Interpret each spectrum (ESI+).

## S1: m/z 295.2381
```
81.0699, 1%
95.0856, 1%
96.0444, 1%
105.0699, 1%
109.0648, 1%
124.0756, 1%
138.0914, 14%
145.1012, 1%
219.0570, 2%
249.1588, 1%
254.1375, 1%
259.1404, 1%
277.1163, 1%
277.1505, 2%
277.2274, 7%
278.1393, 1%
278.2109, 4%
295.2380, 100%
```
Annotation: Tentative composition C17H31N2O2+. Confidence 0.77. Elutes at 3.7 min.
Assigned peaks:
- 81.0699 = C6H9+
- 95.0856 = C7H11+
- 96.0444 = C5H6NO+ loss of C12H25NO
- 105.0699 = C8H9+ loss of C9H22N2O2
- 109.0648 = C7H9O+ loss of C10H22N2O
- 124.0756 = C7H10NO+ loss of C10H21NO
- 138.0914 = C8H12NO+ loss of C9H19NO
- 145.1012 = C11H13+ loss of C6H18N2O2
- 277.2274 = C17H29N2O+ loss of H2O
- 278.2109 = C17H28NO2+ loss of NH3
- 295.2380 = C17H31N2O2+ precursor

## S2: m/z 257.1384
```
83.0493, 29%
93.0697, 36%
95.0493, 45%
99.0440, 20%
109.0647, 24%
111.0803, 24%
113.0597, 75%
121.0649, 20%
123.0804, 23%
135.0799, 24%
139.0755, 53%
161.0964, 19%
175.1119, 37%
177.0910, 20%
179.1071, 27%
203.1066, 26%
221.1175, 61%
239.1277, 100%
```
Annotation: No annotation. Elutes at 3.7 min.

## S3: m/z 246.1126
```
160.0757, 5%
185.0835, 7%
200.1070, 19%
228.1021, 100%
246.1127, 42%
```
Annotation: Ion formula C14H16NO3+; adduct and structure open. Confidence 1.00. Elutes at 3.8 min.
Assigned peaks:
- 160.0757 = C10H10NO+ loss of C4H6O2
- 200.1070 = C13H14NO+ loss of CH2O2
- 228.1021 = C14H14NO2+ loss of H2O
- 246.1127 = C14H16NO3+ precursor

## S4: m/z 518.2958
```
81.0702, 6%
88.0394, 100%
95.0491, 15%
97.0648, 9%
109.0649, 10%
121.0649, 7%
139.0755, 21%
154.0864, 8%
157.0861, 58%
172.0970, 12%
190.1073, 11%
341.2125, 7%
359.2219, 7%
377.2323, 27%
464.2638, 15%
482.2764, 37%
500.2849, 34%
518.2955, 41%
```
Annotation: Ion formula C25H44NO10+; adduct and structure open. Confidence 0.97. Elutes at 3.2 min.
Assigned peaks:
- 81.0702 = C6H9+
- 88.0394 = C3H6NO2+
- 95.0491 = C6H7O+
- 97.0648 = C6H9O+
- 109.0649 = C7H9O+
- 121.0649 = C8H9O+
- 139.0755 = C8H11O2+
- 154.0864 = C8H12NO2+
- 157.0861 = C8H13O3+
- 172.0970 = C8H14NO3+
- 190.1073 = C8H16NO4+
- 359.2219 = C22H31O4+ loss of C3H13NO6
- 377.2323 = C22H33O5+ loss of C3H11NO5
- 464.2638 = C25H38NO7+ loss of 3 H2O
- 482.2764 = C25H40NO8+ loss of 2 H2O
- 500.2849 = C25H42NO9+ loss of H2O
- 518.2955 = C25H44NO10+ precursor

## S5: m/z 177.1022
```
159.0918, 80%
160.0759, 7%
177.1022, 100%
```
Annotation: Ion formula C10H13N2O+; adduct and structure open. Confidence 1.00. Elutes at 3.6 min.
Assigned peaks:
- 159.0918 = C10H11N2+ loss of H2O
- 160.0759 = C10H10NO+ loss of NH3
- 177.1022 = C10H13N2O+ precursor

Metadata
Source given for the study: environmental samples
Acquired on: Q Exactive
Run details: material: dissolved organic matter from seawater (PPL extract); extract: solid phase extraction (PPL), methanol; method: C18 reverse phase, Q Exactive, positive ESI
Project: Lab ETNP 2017 and 2018
Tags: DOM, marine metabolomes
